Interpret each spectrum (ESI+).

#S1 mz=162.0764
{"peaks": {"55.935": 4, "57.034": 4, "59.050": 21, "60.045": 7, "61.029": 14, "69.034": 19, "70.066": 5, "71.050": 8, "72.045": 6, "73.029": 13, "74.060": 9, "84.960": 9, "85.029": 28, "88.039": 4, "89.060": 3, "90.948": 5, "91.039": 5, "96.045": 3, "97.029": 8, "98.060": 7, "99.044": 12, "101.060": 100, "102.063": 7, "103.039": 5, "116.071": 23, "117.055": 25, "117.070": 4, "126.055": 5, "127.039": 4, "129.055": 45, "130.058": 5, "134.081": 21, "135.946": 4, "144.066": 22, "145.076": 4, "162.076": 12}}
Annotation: Composition C6H12NO4+; not identified further. Estimated probability 0.98. It comes off at 1.4 min.
Peak assignments: 59.050: C3H7O+; 60.045: C2H6NO+; 61.029: C2H5O2+; 69.034: C4H5O+; 70.066: C4H8N+; 71.050: C4H7O+; 72.045: C3H6NO+; 73.029: C3H5O2+; 74.060: C3H8NO+; 85.029: C4H5O2+; 91.039: C3H7O3+; 97.029: C5H5O2+; 98.060: C5H8NO+; 99.044: C5H7O2+; 101.060: C5H9O2+; 103.039: C4H7O3+; 116.071: C5H10NO2+; 117.055: C5H9O3+; 126.055: C6H8NO2+; 134.081: C5H12NO3+; 144.066: C6H10NO3+; 162.076: C6H12NO4+ precursor

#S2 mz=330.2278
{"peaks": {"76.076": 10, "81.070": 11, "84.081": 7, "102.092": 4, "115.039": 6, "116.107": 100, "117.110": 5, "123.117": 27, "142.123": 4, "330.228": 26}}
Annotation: Likely formula C17H31NO5 ([M+H]+, ion C17H32NO5+). Likely class: Fatty Acyls. Estimated probability 0.96. It comes off at 1.4 min.
Candidates for C17H31NO5 [M+H]+, with the chance of each: COCCN1C(C)(C)CC(OC(=O)CCCC(=O)O)CC1(C)C (in silico) 9%; COCCN1C(C)(C)CC(OC(=O)CCC(=O)OC)CC1(C)C (in silico) 6%; other 85%
Peak assignments: 76.076: C3H10NO+; 81.070: C6H9+; 84.081: C5H10N+; 102.092: C5H12NO+; 115.039: C5H7O3+; 116.107: C6H14NO+; 123.117: C9H15+; 142.123: C8H16NO+; 330.228: C17H32NO5+ precursor

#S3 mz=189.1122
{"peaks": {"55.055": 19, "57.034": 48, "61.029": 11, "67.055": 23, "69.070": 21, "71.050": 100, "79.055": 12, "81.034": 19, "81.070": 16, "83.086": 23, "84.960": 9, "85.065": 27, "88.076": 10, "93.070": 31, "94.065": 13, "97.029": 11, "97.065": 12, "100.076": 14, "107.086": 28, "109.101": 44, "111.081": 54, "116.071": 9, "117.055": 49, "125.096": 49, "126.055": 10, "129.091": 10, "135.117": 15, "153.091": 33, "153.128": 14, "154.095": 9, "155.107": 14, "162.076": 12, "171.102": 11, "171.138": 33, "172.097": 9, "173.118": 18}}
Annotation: Composition C9H17O4+; not identified further. Estimated probability 0.99. It comes off at 1.4 min.
Peak assignments: 55.055: C4H7+; 57.034: C3H5O+; 61.029: C2H5O2+; 67.055: C5H7+; 69.070: C5H9+; 71.050: C4H7O+; 79.055: C6H7+; 81.034: C5H5O+; 81.070: C6H9+; 83.086: C6H11+; 85.065: C5H9O+; 93.070: C7H9+; 97.029: C5H5O2+; 97.065: C6H9O+; 107.086: C8H11+; 109.101: C8H13+; 111.081: C7H11O+; 117.055: C5H9O3+; 125.096: C8H13O+; 129.091: C7H13O2+; 153.091: C9H13O2+; 171.102: C9H15O3+

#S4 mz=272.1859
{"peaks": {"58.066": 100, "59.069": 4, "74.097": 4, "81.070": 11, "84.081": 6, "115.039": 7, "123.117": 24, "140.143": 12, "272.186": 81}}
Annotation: Likely formula C14H25NO4 ([M+H]+, ion C14H26NO4+). Likely class: Fatty Acyls. Estimated probability 0.96. It comes off at 1.4 min.
Candidates for C14H25NO4 [M+H]+, with the chance of each: COC(=O)CCC(=O)OC1CC(C)(C)NC(C)(C)C1 25%; CC1(C)CC(OC(=O)CCCC(=O)O)CC(C)(C)N1 23%; CC(CC(=O)OC1CC(C)(C)NC(C)(C)C1)C(=O)O 4%; other 48%
Peak assignments: 58.066: C3H8N+; 81.070: C6H9+; 84.081: C5H10N+; 115.039: C5H7O3+; 123.117: C9H15+; 140.143: C9H18N+; 272.186: C14H26NO4+ precursor

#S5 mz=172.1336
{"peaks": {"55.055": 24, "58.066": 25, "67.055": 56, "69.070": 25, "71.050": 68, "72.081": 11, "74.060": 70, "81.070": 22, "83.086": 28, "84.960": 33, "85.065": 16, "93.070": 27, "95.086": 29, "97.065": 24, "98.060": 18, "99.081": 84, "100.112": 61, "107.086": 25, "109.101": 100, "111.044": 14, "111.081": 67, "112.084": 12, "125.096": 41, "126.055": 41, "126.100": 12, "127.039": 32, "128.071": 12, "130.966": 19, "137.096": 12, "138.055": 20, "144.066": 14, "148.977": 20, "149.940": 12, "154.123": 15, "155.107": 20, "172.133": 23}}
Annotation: Composition C9H18NO2+; not identified further. May be an in-source fragment. Estimated probability 1.00. It comes off at 1.4 min.
Peak assignments: 55.055: C4H7+; 67.055: C5H7+; 69.070: C5H9+; 71.050: C4H7O+; 81.070: C6H9+; 83.086: C6H11+; 85.065: C5H9O+; 93.070: C7H9+; 95.086: C7H11+; 97.065: C6H9O+; 99.081: C6H11O+; 107.086: C8H11+; 109.101: C8H13+; 111.081: C7H11O+; 125.096: C8H13O+; 137.096: C9H13O+; 154.123: C9H16NO+; 155.107: C9H15O2+; 172.133: C9H18NO2+ precursor

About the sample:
Organism: Homo sapiens
MS platform: Q Exactive
Run details: material: human milk
Accession: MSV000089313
